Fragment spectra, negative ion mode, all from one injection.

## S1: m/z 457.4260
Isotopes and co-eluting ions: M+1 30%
59.0138   100% "C2H3O2-"
Ion formula C28H57O4-; adduct and structure open. Retention 13.5 min. CE 30.

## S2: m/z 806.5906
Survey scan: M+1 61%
121.1486   8%
241.2183   9% "C15H29O2-"
255.2333   85% "C16H31O2-"
269.2491   100% "C17H33O2-"
283.2661   9%
289.2226   8%
459.5063   8%
732.5563   36% "C40H79NO8P- (C3H6O2 lost)"
795.0417   8%
Level 3: PC 16:0_17:0 | C41H82NO8P | [M+CH3COO]-. The spectrum gives chain length, not branching or attachment site. Retention 13.5 min. CE 30.

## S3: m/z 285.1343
59.0139   100% "C2H3O2-"
61.9005   23%
87.0094   30% "C3H3O3- (C11H18O3 lost)"
219.2807   28%
260.9614   23%
Ion formula C14H21O6-; adduct and structure open. Retention 13.5 min. CE 30.

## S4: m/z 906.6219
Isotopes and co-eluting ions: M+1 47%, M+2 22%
168.0436   6% "C4H11NO4P-"
224.0701   4%
257.2272   19% "C19H29-"
301.2176   100% "C20H29O2-"
302.2213   4%
323.2961   56% "C21H39O2-"
366.4028   3%
548.3743   11%
832.5842   32% "C48H83NO8P- (C3H6O2 lost)"
833.5886   7%
Fragments are those of a phosphatidylcholine. Mass fits PC 20:5_21:1, C49H86NO8P, as [M+CH3COO]-. Retention 13.6 min. CE 30.

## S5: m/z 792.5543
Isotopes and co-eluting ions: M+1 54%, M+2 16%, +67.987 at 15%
140.0119   4% "C2H7NO4P-"
235.9231   3%
303.2330   100% "C20H31O2-"
304.2381   8%
309.2800   46% "C20H37O2-"
310.2869   4%
506.3293   3%
792.5640   12% "C45H79NO8P- precursor"
Fragments are those of a phosphatidylethanolamine. Mass fits PE 20:1_20:4, C45H80NO8P, as [M-H]-. Retention 13.6 min. CE 30.

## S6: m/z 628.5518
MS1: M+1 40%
150.9982   4%
253.2175   22% "C16H29O2-"
282.2797   5% "C18H36NO-"
283.2657   13%
324.2912   4% "C20H38NO2-"
326.3071   28% "C20H40NO2-"
338.3072   29% "C21H40NO2-"
532.5118   7%
568.5324   100% "C35H70NO4- (C2H4O2 lost)"
569.5349   11%
Likely formula C35H71NO4 ([M+CH3COO]-, ion C37H74NO6-). Class: Sphingolipids. Retention 13.6 min. CE 30.

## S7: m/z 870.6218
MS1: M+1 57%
168.0430   3%
224.0695   3%
281.2487   59% "C18H33O2-"
282.2521   4%
307.2644   100% "C20H35O2-"
308.2677   7%
506.3256   5% "C25H49NO7P-"
796.5866   26% "C45H83NO8P- (C3H6O2 lost)"
797.5897   5%
Fragments are those of a phosphatidylcholine. Mass fits PC 18:1_20:2, C46H86NO8P, as [M+CH3COO]-. Retention 13.7 min. CE 30.

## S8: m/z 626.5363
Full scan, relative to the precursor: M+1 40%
79.8735   3%
114.9678   3%
254.2478   5%
299.2609   5%
324.2904   10% "C20H38NO2-"
518.4976   6%
566.5164   100% "C35H68NO4- (C2H4O2 lost)"
567.5182   15%
Likely formula C35H69NO4 ([M+CH3COO]-, ion C37H72NO6-). Retention 13.7 min. CE 30.

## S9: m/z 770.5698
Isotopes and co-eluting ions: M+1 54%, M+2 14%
168.0435   3%
267.2335   7% "C17H31O2-"
281.2486   100% "C18H33O2-"
282.2517   5%
295.2645   10% "C19H35O2-"
506.3254   3%
770.5707   6% "C43H81NO8P- precursor"
Likely formula C43H82NO8P ([M-H]-, ion C43H81NO8P-). Class: Glycerophospholipids. Retention 13.7 min. CE 30.

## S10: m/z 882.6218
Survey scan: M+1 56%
168.0431   3%
224.0696   2%
295.2643   40% "C19H35O2-"
296.2678   3%
305.2488   100% "C20H33O2-"
306.2520   8%
520.3409   5% "C26H51NO7P-"
808.5864   24% "C46H83NO8P- (C3H6O2 lost)"
809.5897   6%
[M+CH3COO]- of PC 19:1_20:3, C47H86NO8P (rule-based lipid annotation). Retention 13.7 min. CE 30.

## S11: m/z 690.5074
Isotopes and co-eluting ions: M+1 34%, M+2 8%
140.0127   2%
227.2017   23% "C14H27O2-"
241.2177   7% "C15H29O2-"
242.2211   2%
255.2329   100% "C16H31O2-"
256.2360   7%
269.2493   3%
283.2635   13% "C18H35O2-"
452.2822   3%
690.5054   7% "C37H73NO8P- precursor"
Lipid: PE 16:0_16:0 (C37H74NO8P, [M-H]-). Retention 13.8 min. CE 30.

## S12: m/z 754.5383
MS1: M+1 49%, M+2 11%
140.0117   3%
196.0379   2%
279.2331   100% "C18H31O2-"
280.2364   5%
295.2642   35% "C19H35O2-"
296.2678   2%
492.3096   4% "C24H47NO7P-"
754.5392   10% "C42H77NO8P- precursor"
Lipid: PE 18:2_19:1 (C42H78NO8P, [M-H]-). Retention 13.8 min. CE 30.

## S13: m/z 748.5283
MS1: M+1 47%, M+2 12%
140.0118   4% "C2H7NO4P-"
196.0380   4%
203.1807   4% "C15H23-"
257.2275   22% "C19H29-"
301.2174   100% "C20H29O2-"
302.2208   6%
446.3044   9% "C23H45NO5P-"
464.3149   25% "C23H47NO6P-"
748.5287   12% "C43H75NO7P- precursor"
Ion formula C43H75NO7P-; adduct and structure open. Class: Glycerophospholipids. Retention 13.9 min. CE 30.

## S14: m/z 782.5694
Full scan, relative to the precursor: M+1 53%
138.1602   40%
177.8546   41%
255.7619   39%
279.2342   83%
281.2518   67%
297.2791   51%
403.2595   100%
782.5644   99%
Unknown. Retention 13.9 min. CE 30.

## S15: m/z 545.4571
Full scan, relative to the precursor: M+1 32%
59.0136   10% "C2H3O2-"
63.0447   6% "C2H7O2-"
83.0142   13% "C4H3O2-"
231.1755   22% "C16H23O-"
275.1657   58% "C17H23O3-"
318.6885   6%
488.3861   29% "C31H52O4-•"
519.8773   7%
545.4573   100% "C35H61O4- precursor"
Ion formula C35H61O4-; adduct and structure open. Retention 13.9 min. CE 30.

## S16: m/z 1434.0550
220.7588   9%
255.2323   19% "C16H31O2-"
262.8431   9%
267.2332   100% "C17H31O2-"
268.2379   26%
269.2498   36%
281.2480   52% "C18H33O2-"
282.2544   18%
716.5241   37%
717.5336   28%
Ion formula C78H151N2O16P2-; adduct and structure open. Class: Glycerophospholipids. Another ion of the same compound would help confirm this. Retention 13.9 min. CE 30.

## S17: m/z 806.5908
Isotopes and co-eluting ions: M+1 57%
224.0718   6% "C14H10NO2-"
241.2173   68% "C15H29O2-"
255.2330   37% "C16H31O2-"
269.2485   51% "C17H33O2-"
283.2238   4%
283.2642   100% "C18H35O2-"
284.2675   5%
466.2928   6% "C22H45NO7P-"
732.5537   56% "C40H79NO8P- (C3H6O2 lost)"
733.5580   7%
Level 3: PC 33:0 | C41H82NO8P | [M+CH3COO]-. Retention 13.9 min. CE 30.

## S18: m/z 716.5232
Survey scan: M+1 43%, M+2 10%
140.0117   4% "C2H7NO4P-"
196.0382   3%
255.2330   11% "C16H31O2-"
267.2330   100% "C17H31O2-"
268.2364   6%
269.2486   37% "C17H33O2-"
281.2486   33% "C18H33O2-"
282.2521   2%
466.2940   4% "C22H45NO7P-"
716.5239   15% "C39H75NO8P- precursor"
Fragments are those of a phosphatidylethanolamine. Mass fits PE 17:0_17:1, C39H76NO8P, as [M-H]-. Retention 14.0 min. CE 30.

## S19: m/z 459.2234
58.9672   19%
59.0137   100% "C2H3O2-"
94.0828   18%
97.0660   22% "C6H9O-"
113.0603   21% "C6H9O2-"
169.0873   17% "C9H13O3-"
301.2889   20%
459.2298   38%
Ion formula C22H35O10-; adduct and structure open. Retention 14.0 min. CE 30.

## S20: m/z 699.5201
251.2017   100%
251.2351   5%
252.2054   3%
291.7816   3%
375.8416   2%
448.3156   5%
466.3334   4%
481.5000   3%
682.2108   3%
No annotation. Retention 14.0 min. CE 30.

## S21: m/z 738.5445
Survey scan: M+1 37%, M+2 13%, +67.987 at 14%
108.9815   5%
214.1322   5%
277.2191   17%
303.2325   100% "C20H31O2-"
304.2369   10%
434.3042   8% "C22H45NO5P-"
452.3156   15% "C22H47NO6P-"
738.5466   13% "C42H77NO7P- precursor"
Likely formula C42H78NO7P ([M-H]-, ion C42H77NO7P-). Class: Glycerophospholipids. Retention 14.1 min. CE 30.

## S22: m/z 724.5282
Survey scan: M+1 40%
277.2174   100% "C18H29O2-"
278.2208   6%
291.2346   3%
446.3025   4%
464.3141   9% "C23H47NO6P-"
724.5297   8% "C41H75NO7P- precursor"
Lipid PE O-36:4 (C41H76NO7P, [M-H]-); chains and positions are not fixed. Retention 14.1 min. CE 30.

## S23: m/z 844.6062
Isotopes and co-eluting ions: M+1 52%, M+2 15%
168.0431   5% "C4H11NO4P-"
224.0696   3%
267.2331   100% "C17H31O2-"
268.2365   6%
295.2644   99% "C19H35O2-"
296.2679   7%
492.3097   4% "C24H47NO7P-"
520.3416   4% "C26H51NO7P-"
770.5712   41% "C43H81NO8P- (C3H6O2 lost)"
771.5749   7%
Lipid: PC 17:1_19:1 (C44H84NO8P, [M+CH3COO]-). Retention 14.1 min. CE 30.

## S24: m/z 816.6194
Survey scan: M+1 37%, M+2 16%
89.0247   49% "C3H5O3-"
101.0244   37% "C4H5O3-"
119.0353   49% "C4H7O4-"
265.2182   56% "C17H29O2-"
279.2336   54% "C18H31O2-"
281.2492   46% "C18H33O2-"
309.2806   30% "C20H37O2-"
576.5371   79% "C37H70NO3-"
594.5473   44% "C37H72NO4-"
756.5995   100% "C43H82NO9- (C2H4O2 lost)"
Likely formula C43H83NO9 ([M+CH3COO]-, ion C45H86NO11-). Class: Sphingolipids. Retention 14.3 min. CE 30.

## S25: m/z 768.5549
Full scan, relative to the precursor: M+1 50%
140.0116   4% "C2H7NO4P-"
196.0376   3%
281.2487   72% "C18H33O2-"
282.2520   3%
307.2642   100% "C20H35O2-"
308.2672   7%
478.2927   3%
504.3078   2%
768.5551   10% "C43H79NO8P- precursor"
phosphatidylethanolamine; PE 18:1_20:2; C43H80NO8P; [M-H]-. Retention 14.3 min. CE 30.

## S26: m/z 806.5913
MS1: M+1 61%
189.1156   12% "C12H15NO-•"
241.2186   15%
255.2327   80% "C16H31O2-"
269.2486   100% "C17H33O2-"
283.2645   30% "C18H35O2-"
297.2788   14%
732.5593   44%
783.9620   15%
Fragments are those of a phosphatidylcholine. Mass fits PC 16:0_17:0, C41H82NO8P, as [M+CH3COO]-. Retention 14.3 min. CE 30.

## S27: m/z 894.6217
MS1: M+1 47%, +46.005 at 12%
168.0433   8% "C4H11NO4P-"
224.0692   4%
257.2285   16%
301.2173   100% "C20H29O2-"
302.2213   8%
311.2957   64% "C20H39O2-"
312.2991   3%
536.3702   12%
820.5854   30% "C47H83NO8P- (C3H6O2 lost)"
821.5934   5%
Level 3: PC 20:0_20:5 | C48H86NO8P | [M+CH3COO]-. Retention 14.4 min. CE 30.

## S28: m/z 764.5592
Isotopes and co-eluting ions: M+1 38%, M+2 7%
259.2436   2%
303.1915   2%
303.2330   100% "C20H31O2-"
304.2368   7%
460.3225   4%
478.3319   11%
764.5621   13% "C44H79NO7P- precursor"
Likely formula C44H80NO7P ([M-H]-, ion C44H79NO7P-). Class: Glycerophospholipids. Retention 14.4 min. CE 30.

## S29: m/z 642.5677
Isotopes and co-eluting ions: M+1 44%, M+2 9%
253.2174   18% "C16H29O2-"
296.2967   9% "C19H38NO-"
297.2798   10% "C19H37O2-"
312.2930   6%
340.3221   19% "C21H42NO2-"
352.3199   22%
546.5239   7%
550.5204   6% "C35H68NO3- (C3H8O3 lost)"
582.5465   100% "C36H72NO4- (C2H4O2 lost)"
583.5458   13%
Likely formula C36H73NO4 ([M+CH3COO]-, ion C38H76NO6-). Class: Sphingolipids. Retention 14.5 min. CE 30.

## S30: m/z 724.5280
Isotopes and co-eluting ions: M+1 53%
140.0117   2%
277.2174   100% "C18H29O2-"
278.2207   6%
446.3043   5% "C23H45NO5P-"
464.3148   12% "C23H47NO6P-"
724.5289   8% "C41H75NO7P- precursor"
Lipid PE O-36:4 (C41H76NO7P, [M-H]-); chains and positions are not fixed. Retention 14.5 min. CE 30.

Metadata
Species: Caenorhabditis elegans
Instrument: Thermo Orbitrap ID-X Tribrid
Preparation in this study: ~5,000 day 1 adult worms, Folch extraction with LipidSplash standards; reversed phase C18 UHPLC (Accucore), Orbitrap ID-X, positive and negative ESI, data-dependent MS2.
Medium: NGM plates with OP50, 51 mM NaCl
Method: negative mode lipidomics, C18
Time: day 1 adult
Material: whole worms (day 1 adults)
Genotype: wild type
Dataset: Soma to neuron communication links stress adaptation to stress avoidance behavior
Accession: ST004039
